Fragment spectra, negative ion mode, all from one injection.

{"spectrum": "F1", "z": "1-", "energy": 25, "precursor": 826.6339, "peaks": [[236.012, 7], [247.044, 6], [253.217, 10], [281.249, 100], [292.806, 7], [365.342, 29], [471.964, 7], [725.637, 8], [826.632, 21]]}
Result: Lipid PE 42:2 (C47H90NO8P, [M-H]-); chains and positions are not fixed. Estimated probability 0.97. RT 788 s.
Peak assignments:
236.012: C10H7NO4P-
253.217: C16H29O2-
281.249: C18H33O2-
365.342: C24H45O2-
826.632: C47H89NO8P- (precursor)

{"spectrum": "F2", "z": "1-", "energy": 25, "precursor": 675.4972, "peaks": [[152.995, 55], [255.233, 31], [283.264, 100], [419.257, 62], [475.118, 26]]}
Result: Head-group and chain ions give phosphatidic acid: PA 16:0_18:0, C37H73O8P, [M-H]-. RT 949 s.
Peak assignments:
152.995: C3H6O5P-
255.233: C16H31O2-
283.264: C18H35O2-
419.257: C21H40O6P-

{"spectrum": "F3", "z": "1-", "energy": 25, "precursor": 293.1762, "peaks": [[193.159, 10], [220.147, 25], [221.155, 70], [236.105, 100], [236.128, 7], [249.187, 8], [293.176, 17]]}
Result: Ion formula C17H25O4-; adduct and structure open. Estimated probability 1.00. RT 944 s.
Peak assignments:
193.159: C13H21O- (C4H4O3 lost)
220.147: C14H20O2-•
221.155: C14H21O2- (C3H4O2 lost)
236.105: C13H16O4-•
249.187: C16H25O2- (CO2 lost)
293.176: C17H25O4- (precursor)

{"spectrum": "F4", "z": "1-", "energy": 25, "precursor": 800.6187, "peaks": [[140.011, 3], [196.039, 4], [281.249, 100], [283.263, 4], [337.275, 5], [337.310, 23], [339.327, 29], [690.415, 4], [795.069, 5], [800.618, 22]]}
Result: Lipid: PE 18:1_22:0 (C45H88NO8P, [M-H]-). RT 781 s.
Peak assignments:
196.039: C5H11NO5P-
281.249: C18H33O2-
337.275: C21H37O3-
339.327: C22H43O2-
800.618: C45H87NO8P- (precursor)

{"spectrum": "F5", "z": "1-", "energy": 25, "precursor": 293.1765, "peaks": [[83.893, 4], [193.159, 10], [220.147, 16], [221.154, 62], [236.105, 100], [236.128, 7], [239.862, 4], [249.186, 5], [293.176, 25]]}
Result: Ion C17H25O4-, likely [M-H]- of C17H26O4; structure open. Estimated probability 0.97. RT 823 s.
Ranked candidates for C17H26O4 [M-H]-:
CC(C)(C)C1=CC(O)(CCC(=O)O)C=C(C(C)(C)C)C1=O, p=36%
CCOC(=O)C1=CC(O)(C(C)(C)C)C(=O)C(C(C)(C)C)=C1, p=4%
(3,5-ditert-butyl-4-hydroxyphenyl) 3-hydroxypropanoate, CC(C)(C)c1cc(OC(=O)CCO)cc(C(C)(C)C)c1O, p=4%
none of these, p=56%
Peak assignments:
193.159: C13H21O- (C4H4O3 lost)
220.147: C14H20O2-•
221.154: C14H21O2- (C3H4O2 lost)
236.105: C13H16O4-•
249.186: C16H25O2- (CO2 lost)
293.176: C17H25O4- (precursor)

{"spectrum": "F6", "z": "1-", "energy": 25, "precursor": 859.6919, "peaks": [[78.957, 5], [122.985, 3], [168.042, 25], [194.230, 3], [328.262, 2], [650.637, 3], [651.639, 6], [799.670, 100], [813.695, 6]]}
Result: sphingomyelin; SM 42:1;O2; C47H95N2O6P; [M+HCOO]-. Sum composition; the individual chains are not resolved. RT 778 s.
Peak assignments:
168.042: C4H11NO4P-
651.639: C41H83N2O3-
799.670: C46H92N2O6P- (C2H4O2 lost)

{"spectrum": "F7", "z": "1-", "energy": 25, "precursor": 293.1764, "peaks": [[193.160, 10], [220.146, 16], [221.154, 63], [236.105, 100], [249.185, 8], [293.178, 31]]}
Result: Ion C17H25O4-, likely [M-H]- of C17H26O4; structure open. Estimated probability 0.98. RT 800 s.
Ranked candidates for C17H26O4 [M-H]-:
CC(C)(C)C1=CC(O)(CCC(=O)O)C=C(C(C)(C)C)C1=O, p=37%
CCOC(=O)C1=CC(O)(C(C)(C)C)C(=O)C(C(C)(C)C)=C1, p=4%
(3,5-ditert-butyl-4-hydroxyphenyl) 3-hydroxypropanoate, CC(C)(C)c1cc(OC(=O)CCO)cc(C(C)(C)C)c1O, p=4%
none of these, p=55%
Peak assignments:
193.160: C13H21O- (C4H4O3 lost)
220.146: C14H20O2-•
221.154: C14H21O2- (C3H4O2 lost)
236.105: C13H16O4-•
249.185: C16H25O2- (CO2 lost)
293.178: C17H25O4- (precursor)

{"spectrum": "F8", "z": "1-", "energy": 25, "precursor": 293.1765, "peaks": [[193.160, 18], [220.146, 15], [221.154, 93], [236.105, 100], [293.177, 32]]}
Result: Ion C17H25O4-, likely [M-H]- of C17H26O4; structure open. Estimated probability 0.98. RT 816 s.
Ranked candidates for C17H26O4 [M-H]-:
CC(C)(C)C1=CC(O)(CCC(=O)O)C=C(C(C)(C)C)C1=O, p=37%
CCOC(=O)C1=CC(O)(C(C)(C)C)C(=O)C(C(C)(C)C)=C1, p=4%
(3,5-ditert-butyl-4-hydroxyphenyl) 3-hydroxypropanoate, CC(C)(C)c1cc(OC(=O)CCO)cc(C(C)(C)C)c1O, p=4%
none of these, p=55%
Peak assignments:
193.160: C13H21O- (C4H4O3 lost)
220.146: C14H20O2-•
221.154: C14H21O2- (C3H4O2 lost)
236.105: C13H16O4-•
293.177: C17H25O4- (precursor)

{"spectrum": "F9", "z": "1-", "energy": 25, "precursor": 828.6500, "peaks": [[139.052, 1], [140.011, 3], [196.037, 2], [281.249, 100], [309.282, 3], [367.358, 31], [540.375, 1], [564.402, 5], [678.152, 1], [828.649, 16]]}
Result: Fragments are those of a phosphatidylethanolamine. Mass fits PE 18:1_24:0, C47H92NO8P, as [M-H]-. RT 839 s.
Peak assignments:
281.249: C18H33O2-
367.358: C24H47O2-
564.402: C29H59NO7P-
828.649: C47H91NO8P- (precursor)

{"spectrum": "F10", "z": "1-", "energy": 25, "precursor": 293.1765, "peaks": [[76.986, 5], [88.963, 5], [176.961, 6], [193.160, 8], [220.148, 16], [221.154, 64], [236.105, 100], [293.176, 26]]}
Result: Ion C17H25O4-, likely [M-H]- of C17H26O4; structure open. Estimated probability 0.98. RT 855 s.
Ranked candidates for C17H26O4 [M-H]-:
CC(C)(C)C1=CC(O)(CCC(=O)O)C=C(C(C)(C)C)C1=O, p=36%
CCOC(=O)C1=CC(O)(C(C)(C)C)C(=O)C(C(C)(C)C)=C1, p=4%
(3,5-ditert-butyl-4-hydroxyphenyl) 3-hydroxypropanoate, CC(C)(C)c1cc(OC(=O)CCO)cc(C(C)(C)C)c1O, p=4%
none of these, p=56%
Peak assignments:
193.160: C13H21O- (C4H4O3 lost)
220.148: C14H20O2-•
221.154: C14H21O2- (C3H4O2 lost)
236.105: C13H16O4-•
293.176: C17H25O4- (precursor)

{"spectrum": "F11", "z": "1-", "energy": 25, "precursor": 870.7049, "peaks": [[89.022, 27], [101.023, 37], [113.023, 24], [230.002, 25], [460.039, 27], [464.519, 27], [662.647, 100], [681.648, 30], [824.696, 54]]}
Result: Ion C50H96NO10-, likely [M+HCOO]- of C49H95NO8; structure open. Estimated probability 0.93. RT 802 s.
Peak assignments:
464.519: C32H66N-
662.647: C43H84NO3-
824.696: C49H94NO8- (CH2O2 lost)

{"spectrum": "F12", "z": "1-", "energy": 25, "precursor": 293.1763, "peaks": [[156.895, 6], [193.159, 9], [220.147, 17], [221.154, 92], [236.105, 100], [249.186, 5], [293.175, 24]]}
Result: Ion formula C17H25O4-; adduct and structure open. Estimated probability 1.00. RT 908 s.
Peak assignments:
193.159: C13H21O- (C4H4O3 lost)
220.147: C14H20O2-•
221.154: C14H21O2- (C3H4O2 lost)
236.105: C13H16O4-•
249.186: C16H25O2- (CO2 lost)
293.175: C17H25O4- (precursor)

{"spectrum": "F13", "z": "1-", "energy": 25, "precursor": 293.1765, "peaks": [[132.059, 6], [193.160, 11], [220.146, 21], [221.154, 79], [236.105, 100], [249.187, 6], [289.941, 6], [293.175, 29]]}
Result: Ion C17H25O4-, likely [M-H]- of C17H26O4; structure open. Estimated probability 0.98. RT 872 s.
Ranked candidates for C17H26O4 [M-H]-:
CC(C)(C)C1=CC(O)(CCC(=O)O)C=C(C(C)(C)C)C1=O, p=36%
CCOC(=O)C1=CC(O)(C(C)(C)C)C(=O)C(C(C)(C)C)=C1, p=4%
(3,5-ditert-butyl-4-hydroxyphenyl) 3-hydroxypropanoate, CC(C)(C)c1cc(OC(=O)CCO)cc(C(C)(C)C)c1O, p=4%
none of these, p=56%
Peak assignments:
193.160: C13H21O- (C4H4O3 lost)
220.146: C14H20O2-•
221.154: C14H21O2- (C3H4O2 lost)
236.105: C13H16O4-•
249.187: C16H25O2- (CO2 lost)
293.175: C17H25O4- (precursor)

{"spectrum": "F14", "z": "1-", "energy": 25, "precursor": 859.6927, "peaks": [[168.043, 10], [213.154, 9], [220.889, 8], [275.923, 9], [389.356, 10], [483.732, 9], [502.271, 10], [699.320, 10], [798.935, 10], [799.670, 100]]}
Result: sphingomyelin; SM 42:1;O2; C47H95N2O6P; [M+HCOO]-. RT 792 s.
Peak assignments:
168.043: C4H11NO4P-
799.670: C46H92N2O6P- (C2H4O2 lost)

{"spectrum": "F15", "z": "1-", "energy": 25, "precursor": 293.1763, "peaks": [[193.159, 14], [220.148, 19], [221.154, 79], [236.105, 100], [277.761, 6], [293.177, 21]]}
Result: Ion C17H25O4-, likely [M-H]- of C17H26O4; structure open. Estimated probability 0.98. RT 887 s.
Ranked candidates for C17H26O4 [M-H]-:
CC(C)(C)C1=CC(O)(CCC(=O)O)C=C(C(C)(C)C)C1=O, p=37%
CCOC(=O)C1=CC(O)(C(C)(C)C)C(=O)C(C(C)(C)C)=C1, p=4%
(3,5-ditert-butyl-4-hydroxyphenyl) 3-hydroxypropanoate, CC(C)(C)c1cc(OC(=O)CCO)cc(C(C)(C)C)c1O, p=4%
none of these, p=55%
Peak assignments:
193.159: C13H21O- (C4H4O3 lost)
220.148: C14H20O2-•
221.154: C14H21O2- (C3H4O2 lost)
236.105: C13H16O4-•
293.177: C17H25O4- (precursor)

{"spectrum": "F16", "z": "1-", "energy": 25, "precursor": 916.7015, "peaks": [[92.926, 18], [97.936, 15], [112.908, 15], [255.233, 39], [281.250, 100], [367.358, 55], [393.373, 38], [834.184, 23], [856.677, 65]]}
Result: phosphatidylcholine; PC 42:1; C50H98NO8P; [M+HCOO]-. RT 830 s.
Peak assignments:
255.233: C16H31O2-
367.358: C24H47O2-
393.373: C26H49O2-

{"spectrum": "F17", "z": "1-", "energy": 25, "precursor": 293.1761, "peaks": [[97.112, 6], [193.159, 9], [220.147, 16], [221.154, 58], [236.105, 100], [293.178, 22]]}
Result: Ion formula C17H25O4-; adduct and structure open. Estimated probability 1.00. RT 864 s.
Peak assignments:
193.159: C13H21O- (C4H4O3 lost)
220.147: C14H20O2-•
221.154: C14H21O2- (C3H4O2 lost)
236.105: C13H16O4-•
293.178: C17H25O4- (precursor)

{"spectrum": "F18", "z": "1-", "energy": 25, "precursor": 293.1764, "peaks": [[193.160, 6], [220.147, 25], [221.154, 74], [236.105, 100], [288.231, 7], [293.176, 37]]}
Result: Ion C17H25O4-, likely [M-H]- of C17H26O4; structure open. Estimated probability 0.98. RT 808 s.
Ranked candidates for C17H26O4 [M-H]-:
CC(C)(C)C1=CC(O)(CCC(=O)O)C=C(C(C)(C)C)C1=O, p=37%
CCOC(=O)C1=CC(O)(C(C)(C)C)C(=O)C(C(C)(C)C)=C1, p=4%
(3,5-ditert-butyl-4-hydroxyphenyl) 3-hydroxypropanoate, CC(C)(C)c1cc(OC(=O)CCO)cc(C(C)(C)C)c1O, p=4%
none of these, p=55%
Peak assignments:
193.160: C13H21O- (C4H4O3 lost)
220.147: C14H20O2-•
221.154: C14H21O2- (C3H4O2 lost)
236.105: C13H16O4-•
293.176: C17H25O4- (precursor)

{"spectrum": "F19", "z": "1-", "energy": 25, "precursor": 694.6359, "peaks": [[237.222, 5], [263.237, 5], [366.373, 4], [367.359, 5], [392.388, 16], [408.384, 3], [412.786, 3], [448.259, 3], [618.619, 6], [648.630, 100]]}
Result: Ion formula C43H84NO5-; adduct and structure open. Class: Sphingolipids. Estimated probability 1.00. RT 847 s.
Peak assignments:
237.222: C16H29O-
263.237: C18H31O-
367.359: C24H47O2-
618.619: C41H80NO2- (C2H4O3 lost)
648.630: C42H82NO3- (CH2O2 lost)

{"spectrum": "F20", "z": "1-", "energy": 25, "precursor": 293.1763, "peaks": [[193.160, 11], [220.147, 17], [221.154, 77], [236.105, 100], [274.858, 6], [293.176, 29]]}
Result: Ion C17H25O4-, likely [M-H]- of C17H26O4; structure open. Estimated probability 0.98. RT 893 s.
Ranked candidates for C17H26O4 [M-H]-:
CC(C)(C)C1=CC(O)(CCC(=O)O)C=C(C(C)(C)C)C1=O, p=37%
CCOC(=O)C1=CC(O)(C(C)(C)C)C(=O)C(C(C)(C)C)=C1, p=4%
(3,5-ditert-butyl-4-hydroxyphenyl) 3-hydroxypropanoate, CC(C)(C)c1cc(OC(=O)CCO)cc(C(C)(C)C)c1O, p=4%
none of these, p=55%
Peak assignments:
193.160: C13H21O- (C4H4O3 lost)
220.147: C14H20O2-•
221.154: C14H21O2- (C3H4O2 lost)
236.105: C13H16O4-•
293.176: C17H25O4- (precursor)

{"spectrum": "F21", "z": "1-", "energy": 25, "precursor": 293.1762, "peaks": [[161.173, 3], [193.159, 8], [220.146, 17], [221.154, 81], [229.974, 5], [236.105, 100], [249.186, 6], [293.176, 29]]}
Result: Ion C17H25O4-, likely [M-H]- of C17H26O4; structure open. Estimated probability 0.98. RT 938 s.
Ranked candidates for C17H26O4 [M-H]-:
CC(C)(C)C1=CC(O)(CCC(=O)O)C=C(C(C)(C)C)C1=O, p=36%
CCOC(=O)C1=CC(O)(C(C)(C)C)C(=O)C(C(C)(C)C)=C1, p=4%
(3,5-ditert-butyl-4-hydroxyphenyl) 3-hydroxypropanoate, CC(C)(C)c1cc(OC(=O)CCO)cc(C(C)(C)C)c1O, p=4%
none of these, p=56%
Peak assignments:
193.159: C13H21O- (C4H4O3 lost)
220.146: C14H20O2-•
221.154: C14H21O2- (C3H4O2 lost)
236.105: C13H16O4-•
249.186: C16H25O2- (CO2 lost)
293.176: C17H25O4- (precursor)

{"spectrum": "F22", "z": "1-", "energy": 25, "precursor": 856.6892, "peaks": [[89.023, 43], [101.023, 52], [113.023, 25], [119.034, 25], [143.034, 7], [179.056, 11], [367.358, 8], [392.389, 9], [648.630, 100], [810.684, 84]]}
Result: Ion formula C49H94NO10-; adduct and structure open. Estimated probability 0.99. RT 779 s.
Peak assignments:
179.056: C6H11O6-
367.358: C24H47O2-
392.389: C26H50NO-
648.630: C42H82NO3-
810.684: C48H92NO8- (CH2O2 lost)

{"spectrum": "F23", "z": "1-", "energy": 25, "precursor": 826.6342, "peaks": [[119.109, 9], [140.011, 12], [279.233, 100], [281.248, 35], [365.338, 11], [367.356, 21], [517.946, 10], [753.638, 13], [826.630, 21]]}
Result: Ion C47H89NO8P-, likely [M-H]- of C47H90NO8P; structure open. Estimated probability 0.97. RT 795 s.
Peak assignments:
140.011: C6H4O4-•
279.233: C18H31O2-
281.248: C18H33O2-
826.630: C47H89NO8P- (precursor)

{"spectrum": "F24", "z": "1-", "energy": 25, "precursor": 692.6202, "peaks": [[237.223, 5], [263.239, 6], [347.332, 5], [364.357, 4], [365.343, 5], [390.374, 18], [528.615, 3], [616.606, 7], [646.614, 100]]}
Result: Ion formula C43H82NO5-; adduct and structure open. Class: Sphingolipids. Estimated probability 1.00. RT 782 s.
Peak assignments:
237.223: C16H29O-
263.239: C18H31O-
347.332: C24H43O-
365.343: C24H45O2-
390.374: C26H48NO-
646.614: C42H80NO3- (CH2O2 lost)

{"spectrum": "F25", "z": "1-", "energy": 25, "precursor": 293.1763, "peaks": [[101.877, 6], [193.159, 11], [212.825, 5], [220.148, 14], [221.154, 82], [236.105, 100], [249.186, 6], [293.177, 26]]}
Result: Ion formula C17H25O4-; adduct and structure open. Estimated probability 1.00. RT 880 s.
Peak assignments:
193.159: C13H21O- (C4H4O3 lost)
220.148: C14H20O2-•
221.154: C14H21O2- (C3H4O2 lost)
236.105: C13H16O4-•
249.186: C16H25O2- (CO2 lost)
293.177: C17H25O4- (precursor)

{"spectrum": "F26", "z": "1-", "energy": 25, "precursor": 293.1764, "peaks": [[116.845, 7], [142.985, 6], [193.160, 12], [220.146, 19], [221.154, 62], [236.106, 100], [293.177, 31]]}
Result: Ion C17H25O4-, likely [M-H]- of C17H26O4; structure open. Estimated probability 0.98. RT 793 s.
Ranked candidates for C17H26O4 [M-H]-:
CC(C)(C)C1=CC(O)(CCC(=O)O)C=C(C(C)(C)C)C1=O, p=36%
CCOC(=O)C1=CC(O)(C(C)(C)C)C(=O)C(C(C)(C)C)=C1, p=4%
(3,5-ditert-butyl-4-hydroxyphenyl) 3-hydroxypropanoate, CC(C)(C)c1cc(OC(=O)CCO)cc(C(C)(C)C)c1O, p=4%
none of these, p=56%
Peak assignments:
193.160: C13H21O- (C4H4O3 lost)
220.146: C14H20O2-•
221.154: C14H21O2- (C3H4O2 lost)
236.106: C13H16O4-•
293.177: C17H25O4- (precursor)

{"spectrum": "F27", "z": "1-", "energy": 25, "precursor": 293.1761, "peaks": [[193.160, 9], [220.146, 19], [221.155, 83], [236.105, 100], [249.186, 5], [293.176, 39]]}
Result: Ion formula C17H25O4-; adduct and structure open. Estimated probability 1.00. RT 932 s.
Peak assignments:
193.160: C13H21O- (C4H4O3 lost)
220.146: C14H20O2-•
221.155: C14H21O2- (C3H4O2 lost)
236.105: C13H16O4-•
249.186: C16H25O2- (CO2 lost)
293.176: C17H25O4- (precursor)

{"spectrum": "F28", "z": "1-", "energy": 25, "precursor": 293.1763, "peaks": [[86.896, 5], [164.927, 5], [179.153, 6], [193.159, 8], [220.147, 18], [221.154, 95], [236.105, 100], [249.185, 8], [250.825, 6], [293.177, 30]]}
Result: Ion C17H25O4-, likely [M-H]- of C17H26O4; structure open. Estimated probability 0.96. RT 901 s.
Ranked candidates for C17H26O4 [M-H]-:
CC(C)(C)C1=CC(O)(CCC(=O)O)C=C(C(C)(C)C)C1=O, p=36%
CCOC(=O)C1=CC(O)(C(C)(C)C)C(=O)C(C(C)(C)C)=C1, p=4%
(3,5-ditert-butyl-4-hydroxyphenyl) 3-hydroxypropanoate, CC(C)(C)c1cc(OC(=O)CCO)cc(C(C)(C)C)c1O, p=4%
none of these, p=56%
Peak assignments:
193.159: C13H21O- (C4H4O3 lost)
220.147: C14H20O2-•
221.154: C14H21O2- (C3H4O2 lost)
236.105: C13H16O4-•
293.177: C17H25O4- (precursor)

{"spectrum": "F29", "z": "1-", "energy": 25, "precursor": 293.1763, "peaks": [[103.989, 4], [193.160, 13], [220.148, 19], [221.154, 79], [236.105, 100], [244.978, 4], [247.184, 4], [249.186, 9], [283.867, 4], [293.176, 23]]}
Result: Ion C17H25O4-, likely [M-H]- of C17H26O4; structure open. Estimated probability 0.97. RT 924 s.
Ranked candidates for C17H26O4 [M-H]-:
CC(C)(C)C1=CC(O)(CCC(=O)O)C=C(C(C)(C)C)C1=O, p=36%
CCOC(=O)C1=CC(O)(C(C)(C)C)C(=O)C(C(C)(C)C)=C1, p=4%
(3,5-ditert-butyl-4-hydroxyphenyl) 3-hydroxypropanoate, CC(C)(C)c1cc(OC(=O)CCO)cc(C(C)(C)C)c1O, p=4%
none of these, p=56%
Peak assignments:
193.160: C13H21O- (C4H4O3 lost)
220.148: C14H20O2-•
221.154: C14H21O2- (C3H4O2 lost)
236.105: C13H16O4-•
249.186: C16H25O2- (CO2 lost)
293.176: C17H25O4- (precursor)

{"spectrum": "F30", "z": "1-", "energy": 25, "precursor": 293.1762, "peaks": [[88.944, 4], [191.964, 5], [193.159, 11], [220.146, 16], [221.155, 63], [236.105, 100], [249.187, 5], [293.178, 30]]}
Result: Ion formula C17H25O4-; adduct and structure open. Estimated probability 1.00. RT 916 s.
Peak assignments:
193.159: C13H21O- (C4H4O3 lost)
220.146: C14H20O2-•
221.155: C14H21O2- (C3H4O2 lost)
236.105: C13H16O4-•
293.178: C17H25O4- (precursor)

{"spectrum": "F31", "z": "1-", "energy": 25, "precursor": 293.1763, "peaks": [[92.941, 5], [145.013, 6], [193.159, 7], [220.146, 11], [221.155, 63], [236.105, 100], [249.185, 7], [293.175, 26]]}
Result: Ion C17H25O4-, likely [M-H]- of C17H26O4; structure open. Estimated probability 0.98. RT 848 s.
Ranked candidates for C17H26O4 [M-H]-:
CC(C)(C)C1=CC(O)(CCC(=O)O)C=C(C(C)(C)C)C1=O, p=36%
CCOC(=O)C1=CC(O)(C(C)(C)C)C(=O)C(C(C)(C)C)=C1, p=4%
(3,5-ditert-butyl-4-hydroxyphenyl) 3-hydroxypropanoate, CC(C)(C)c1cc(OC(=O)CCO)cc(C(C)(C)C)c1O, p=4%
none of these, p=56%
Peak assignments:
193.159: C13H21O- (C4H4O3 lost)
220.146: C14H20O2-•
221.155: C14H21O2- (C3H4O2 lost)
236.105: C13H16O4-•
293.175: C17H25O4- (precursor)

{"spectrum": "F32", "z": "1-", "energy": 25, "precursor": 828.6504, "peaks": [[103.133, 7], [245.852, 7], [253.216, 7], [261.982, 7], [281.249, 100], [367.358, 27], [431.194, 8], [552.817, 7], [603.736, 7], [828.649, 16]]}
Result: Ion C47H91NO8P-, likely [M-H]- of C47H92NO8P; structure open. Class: Glycerophospholipids. Estimated probability 0.95. RT 854 s.
Peak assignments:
281.249: C18H33O2-
367.358: C24H47O2-
828.649: C47H91NO8P- (precursor)

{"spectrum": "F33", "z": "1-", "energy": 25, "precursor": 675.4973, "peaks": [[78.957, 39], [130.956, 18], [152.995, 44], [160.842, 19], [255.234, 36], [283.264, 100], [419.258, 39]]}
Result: Lipid: PA 16:0_18:0 (C37H73O8P, [M-H]-). Branching and the place of the chain on the backbone are not determined. RT 942 s.
Peak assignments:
152.995: C3H6O5P-
255.234: C16H31O2-
283.264: C18H35O2-
419.258: C21H40O6P-

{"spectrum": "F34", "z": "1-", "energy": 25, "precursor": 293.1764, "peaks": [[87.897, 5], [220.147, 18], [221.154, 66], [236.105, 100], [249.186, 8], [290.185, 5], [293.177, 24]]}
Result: Ion C17H25O4-, likely [M-H]- of C17H26O4; structure open. Estimated probability 0.98. RT 831 s.
Ranked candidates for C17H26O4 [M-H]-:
CC(C)(C)C1=CC(O)(CCC(=O)O)C=C(C(C)(C)C)C1=O, p=37%
CCOC(=O)C1=CC(O)(C(C)(C)C)C(=O)C(C(C)(C)C)=C1, p=4%
(3,5-ditert-butyl-4-hydroxyphenyl) 3-hydroxypropanoate, CC(C)(C)c1cc(OC(=O)CCO)cc(C(C)(C)C)c1O, p=4%
none of these, p=55%
Peak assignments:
220.147: C14H20O2-•
221.154: C14H21O2- (C3H4O2 lost)
236.105: C13H16O4-•
249.186: C16H25O2- (CO2 lost)
293.177: C17H25O4- (precursor)

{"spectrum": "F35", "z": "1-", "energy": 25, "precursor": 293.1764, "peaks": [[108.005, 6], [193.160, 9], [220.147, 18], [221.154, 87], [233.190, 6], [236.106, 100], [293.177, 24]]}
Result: Ion C17H25O4-, likely [M-H]- of C17H26O4; structure open. Estimated probability 0.98. RT 839 s.
Ranked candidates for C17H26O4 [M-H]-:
CC(C)(C)C1=CC(O)(CCC(=O)O)C=C(C(C)(C)C)C1=O, p=37%
CCOC(=O)C1=CC(O)(C(C)(C)C)C(=O)C(C(C)(C)C)=C1, p=4%
(3,5-ditert-butyl-4-hydroxyphenyl) 3-hydroxypropanoate, CC(C)(C)c1cc(OC(=O)CCO)cc(C(C)(C)C)c1O, p=4%
none of these, p=55%
Peak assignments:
193.160: C13H21O- (C4H4O3 lost)
220.147: C14H20O2-•
221.154: C14H21O2- (C3H4O2 lost)
236.106: C13H16O4-•
293.177: C17H25O4- (precursor)

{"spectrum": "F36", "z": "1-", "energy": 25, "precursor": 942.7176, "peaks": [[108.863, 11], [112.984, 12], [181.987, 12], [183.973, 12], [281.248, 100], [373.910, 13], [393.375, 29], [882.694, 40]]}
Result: Level 3: PC 18:1_26:1 | C52H100NO8P | [M+HCOO]-. RT 828 s.
Peak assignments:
181.987: C3H5NO6P-
281.248: C18H33O2-
393.375: C26H49O2-
882.694: C51H97NO8P- (C2H4O2 lost)

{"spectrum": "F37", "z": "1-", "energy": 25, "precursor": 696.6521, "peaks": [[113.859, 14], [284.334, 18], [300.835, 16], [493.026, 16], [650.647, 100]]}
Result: Ion formula C43H86NO5-; adduct and structure open. Estimated probability 0.93. RT 868 s.
Peak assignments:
650.647: C42H84NO3- (CH2O2 lost)

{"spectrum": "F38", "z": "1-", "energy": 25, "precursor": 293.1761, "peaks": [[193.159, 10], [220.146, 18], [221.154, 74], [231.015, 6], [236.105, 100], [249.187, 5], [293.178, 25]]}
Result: Ion C17H25O4-, likely [M-H]- of C17H26O4; structure open. Estimated probability 0.98. RT 785 s.
Ranked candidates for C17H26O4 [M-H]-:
CC(C)(C)C1=CC(O)(CCC(=O)O)C=C(C(C)(C)C)C1=O, p=37%
CCOC(=O)C1=CC(O)(C(C)(C)C)C(=O)C(C(C)(C)C)=C1, p=4%
(3,5-ditert-butyl-4-hydroxyphenyl) 3-hydroxypropanoate, CC(C)(C)c1cc(OC(=O)CCO)cc(C(C)(C)C)c1O, p=4%
none of these, p=55%
Peak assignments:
193.159: C13H21O- (C4H4O3 lost)
220.146: C14H20O2-•
221.154: C14H21O2- (C3H4O2 lost)
236.105: C13H16O4-•
249.187: C16H25O2- (CO2 lost)
293.178: C17H25O4- (precursor)

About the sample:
Source: Homo sapiens
Instrument: Thermo Q Exactive Orbitrap
Sample metadata: blank injection
Run details: method: negative ion mode; material: renal cancer cells; genotype: control shRNA (shNC); strain: RCC4; extract: methanol-chloroform lipid extraction; medium: DMEM with 10% fetal bovine serum
Study: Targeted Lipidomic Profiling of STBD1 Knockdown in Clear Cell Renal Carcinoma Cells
